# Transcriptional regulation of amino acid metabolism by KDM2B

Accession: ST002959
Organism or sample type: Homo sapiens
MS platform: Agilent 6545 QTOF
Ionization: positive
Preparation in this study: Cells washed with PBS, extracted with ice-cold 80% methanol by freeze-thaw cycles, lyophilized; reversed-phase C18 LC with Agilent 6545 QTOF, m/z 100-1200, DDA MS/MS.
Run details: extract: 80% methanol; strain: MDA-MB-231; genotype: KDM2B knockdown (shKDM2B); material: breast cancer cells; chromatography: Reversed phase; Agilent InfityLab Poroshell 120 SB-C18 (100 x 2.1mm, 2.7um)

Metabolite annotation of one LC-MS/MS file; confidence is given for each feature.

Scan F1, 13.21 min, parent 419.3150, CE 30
mz: 377.261; h: 14
mz: 376.262; h: 100; id: C23H36O4+•
mz: 149.023; h: 9; id: C8H5O3+
mz: 85.102; h: 6; id: C6H13+
mz: 71.086; h: 10; id: C5H11+
mz: 57.071; h: 5; id: C4H9+
-> C26H43O4+; most likely C26H42O4 as [M+H]+. No structure assigned. Likely class: Benzene and substituted derivatives.
Structure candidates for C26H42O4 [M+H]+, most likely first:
  Diisononyl phthalate, CC(C)CCCCCCOC(=O)c1ccccc1C(=O)OCCCCCCC(C)C, p=25%
  Maxacalcitol, C=C1C(=CC=C2CCCC3(C)C2CCC3C(C)OCCC(C)(C)O)CC(O)CC1O, p=11%
  Bis(3,5,5-trimethylhexyl) phthalate, CC(CCOC(=O)c1ccccc1C(=O)OCCC(C)CC(C)(C)C)CC(C)(C)C, p=4%
  bis(2-ethylheptyl) benzene-1,2-dicarboxylate, CCCCCC(CC)COC(=O)c1ccccc1C(=O)OCC(CC)CCCCC, p=3%
  Dinonyl phthalate, CCCCCCCCCOC(=O)c1ccccc1C(=O)OCCCCCCCCC, p=3%
  none of these, p=54%

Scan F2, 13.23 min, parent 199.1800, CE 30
mz: 199.181; h: 85; id: C11H23N2O+ (precursor)
mz: 111.118; h: 11; id: C8H15+ (C3H8N2O lost)
mz: 100.076; h: 36; id: C5H10NO+ (C6H13N lost)
mz: 95.086; h: 11; id: C7H11+ (C4H12N2O lost)
mz: 83.086; h: 17; id: C6H11+ (C5H12N2O lost)
mz: 81.071; h: 14; id: C6H9+ (C5H14N2O lost)
mz: 74.097; h: 100; id: C4H12N+ (C7H11NO lost)
mz: 73.041; h: 31; id: C2H5N2O+ (C9H18 lost)
mz: 72.045; h: 13; id: C3H6NO+ (C8H17N lost)
mz: 69.071; h: 15; id: C5H9+ (C6H14N2O lost)
-> C11H23N2O+; most likely C11H22N2O as [M+H]+. No structure assigned.
Structure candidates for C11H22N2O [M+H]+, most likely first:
  3-cyclohexyl-1,1-diethylurea, CCN(CC)C(=O)NC1CCCCC1, p=10%
  none of these, p=90%

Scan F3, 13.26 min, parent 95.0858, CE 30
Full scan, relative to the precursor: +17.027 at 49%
mz: 95.086; h: 100; id: C7H11+ (precursor)
mz: 93.071; h: 11
mz: 81.976; h: 11
mz: 67.055; h: 76; id: C5H7+ (C2H4 lost)
mz: 66.912; h: 10
mz: 55.055; h: 29; id: C4H7+ (C3H4 lost)
mz: 53.040; h: 12; id: C4H5+ (C3H6 lost)
-> Ion formula C7H11+; adduct and structure open.

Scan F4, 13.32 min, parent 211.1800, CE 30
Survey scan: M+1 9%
mz: 211.180; h: 100; id: C12H23N2O+ (precursor)
mz: 168.175; h: 25; id: C11H22N+ (HNCO lost)
mz: 151.149; h: 59; id: C11H19+ (CH4N2O lost)
mz: 141.102; h: 16; id: C7H13N2O+ (C5H10 lost)
mz: 127.087; h: 38; id: C6H11N2O+ (C6H12 lost)
mz: 109.101; h: 25; id: C8H13+ (C4H10N2O lost)
mz: 95.086; h: 22; id: C7H11+ (C5H12N2O lost)
mz: 83.086; h: 6; id: C6H11+ (C6H12N2O lost)
mz: 81.071; h: 6; id: C6H9+ (C6H14N2O lost)
mz: 73.040; h: 15; id: C2H5N2O+ (C10H18 lost)
-> Ion formula C12H23N2O+; adduct and structure open.

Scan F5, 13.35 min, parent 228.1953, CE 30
mz: 193.159; h: 24; id: C13H21O+ (H2O + NH3 lost)
mz: 175.149; h: 80; id: C13H19+ (2 H2O + NH3 lost)
mz: 151.149; h: 23; id: C11H19+ (C2H7NO2 lost)
mz: 133.101; h: 23; id: C10H13+ (C3H13NO2 lost)
mz: 109.101; h: 71; id: C8H13+ (C5H13NO2 lost)
mz: 97.102; h: 42; id: C7H13+ (C6H13NO2 lost)
mz: 95.086; h: 100; id: C7H11+ (C6H15NO2 lost)
mz: 83.086; h: 57; id: C6H11+ (C7H15NO2 lost)
mz: 81.071; h: 40; id: C6H9+ (C7H17NO2 lost)
mz: 69.071; h: 24; id: C5H9+ (C8H17NO2 lost)
-> Ion formula C13H26NO2+; adduct and structure open. Likely class: Fatty Acyls.

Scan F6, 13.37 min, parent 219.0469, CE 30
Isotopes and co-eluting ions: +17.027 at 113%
mz: 219.048; h: 72; id: C12H11O2S+ (precursor)
mz: 141.001; h: 100; id: C6H5O2S+ (piece *S(=O)(=O)c1ccccc1)
mz: 137.107; h: 15
mz: 126.099; h: 4
mz: 105.045; h: 14
mz: 95.049; h: 11; id: C6H7O+ (C6H4OS lost)
mz: 90.019; h: 5
mz: 59.050; h: 17
mz: 57.071; h: 8
mz: 53.039; h: 24; id: C4H5+ (C8H6O2S lost)
-> Diphenylsulfone, O=S(=O)(c1ccccc1)c1ccccc1; C12H10O2S, [M+H]+. No standard was run. Likely class: Benzene and substituted derivatives.
Structure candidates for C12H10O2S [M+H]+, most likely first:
  Diphenylsulfone, O=S(=O)(c1ccccc1)c1ccccc1, p=90%
  none of these, p=10%

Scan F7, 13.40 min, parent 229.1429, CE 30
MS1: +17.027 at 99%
mz: 183.102; h: 54; id: C10H15O3+ (C2H6O lost)
mz: 175.148; h: 34
mz: 155.107; h: 100; id: C9H15O2+ (C3H6O2 lost)
mz: 151.149; h: 14; id: C11H19+ (CH2O4 lost)
mz: 109.102; h: 43; id: C8H13+ (C4H8O4 lost)
mz: 97.102; h: 16; id: C7H13+ (C5H8O4 lost)
mz: 95.086; h: 62; id: C7H11+ (C5H10O4 lost)
mz: 83.086; h: 23; id: C6H11+ (C6H10O4 lost)
mz: 81.071; h: 65; id: C6H9+ (C6H12O4 lost)
mz: 69.071; h: 15; id: C5H9+ (C7H12O4 lost)
-> C12H21O4+; most likely C12H20O4 as [M+H]+. No structure assigned.

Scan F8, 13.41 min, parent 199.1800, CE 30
mz: 199.181; h: 88; id: C11H23N2O+ (precursor)
mz: 163.148; h: 9
mz: 121.102; h: 10; id: C9H13+ (C2H10N2O lost)
mz: 111.117; h: 8; id: C8H15+ (C3H8N2O lost)
mz: 107.085; h: 8; id: C8H11+ (C3H12N2O lost)
mz: 100.076; h: 27; id: C5H10NO+ (C6H13N lost)
mz: 83.086; h: 17; id: C6H11+ (C5H12N2O lost)
mz: 74.097; h: 100; id: C4H12N+ (C7H11NO lost)
mz: 73.041; h: 34; id: C2H5N2O+ (C9H18 lost)
mz: 69.071; h: 17; id: C5H9+ (C6H14N2O lost)
-> C11H23N2O+; most likely C11H22N2O as [M+H]+. No structure assigned.
Structure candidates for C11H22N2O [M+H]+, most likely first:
  3-cyclohexyl-1,1-diethylurea, CCN(CC)C(=O)NC1CCCCC1, p=10%
  none of these, p=90%

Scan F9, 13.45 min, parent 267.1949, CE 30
mz: 267.197; h: 100; id: C16H27O3+ (precursor)
mz: 239.202; h: 29; id: C15H27O2+ (CO lost)
mz: 169.087; h: 26; id: C9H13O3+ (C7H14 lost)
mz: 136.062; h: 64
mz: 109.101; h: 41; id: C8H13+ (C8H14O3 lost)
mz: 95.086; h: 76; id: C7H11+ (C9H16O3 lost)
mz: 83.086; h: 37; id: C6H11+ (C10H16O3 lost)
mz: 81.071; h: 41; id: C6H9+ (C10H18O3 lost)
mz: 71.050; h: 23; id: C4H7O+ (C12H20O2 lost)
mz: 69.071; h: 21; id: C5H9+ (C11H18O3 lost)
-> Ion formula C16H27O3+; adduct and structure open.

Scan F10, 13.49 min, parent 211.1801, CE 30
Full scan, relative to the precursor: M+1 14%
mz: 211.180; h: 100; id: C12H23N2O+ (precursor)
mz: 168.175; h: 22; id: C11H22N+ (HNCO lost)
mz: 151.149; h: 57; id: C11H19+ (CH4N2O lost)
mz: 127.086; h: 6; id: C6H11N2O+ (C6H12 lost)
mz: 109.101; h: 22; id: C8H13+ (C4H10N2O lost)
mz: 95.086; h: 27; id: C7H11+ (C5H12N2O lost)
mz: 83.086; h: 5; id: C6H11+ (C6H12N2O lost)
mz: 73.040; h: 18; id: C2H5N2O+ (C10H18 lost)
mz: 69.071; h: 5; id: C5H9+ (C7H14N2O lost)
mz: 61.041; h: 4
-> Ion formula C12H23N2O+; adduct and structure open.

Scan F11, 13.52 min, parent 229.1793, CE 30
mz: 175.148; h: 37; id: C13H19+ (3 H2O lost)
mz: 161.133; h: 23; id: C12H17+ (CH8O3 lost)
mz: 151.149; h: 19; id: C11H19+ (C2H6O3 lost)
mz: 133.102; h: 17; id: C10H13+ (C3H12O3 lost)
mz: 109.102; h: 49; id: C8H13+ (C5H12O3 lost)
mz: 97.102; h: 21; id: C7H13+ (C6H12O3 lost)
mz: 95.086; h: 100; id: C7H11+ (C6H14O3 lost)
mz: 83.087; h: 40; id: C6H11+ (C7H14O3 lost)
mz: 81.070; h: 56; id: C6H9+ (C7H16O3 lost)
mz: 69.071; h: 24; id: C5H9+ (C8H16O3 lost)
-> C13H25O3+; most likely C13H24O3 as [M+H]+. No structure assigned.

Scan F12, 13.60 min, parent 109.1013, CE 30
mz: 109.101; h: 73; id: C8H13+ (precursor)
mz: 91.056; h: 13
mz: 81.071; h: 62; id: C6H9+ (C2H4 lost)
mz: 79.055; h: 17; id: C6H7+ (C2H6 lost)
mz: 67.055; h: 100; id: C5H7+ (C3H6 lost)
mz: 65.039; h: 14; id: C5H5+ (C3H8 lost)
-> Ion formula C8H13+; adduct and structure open.
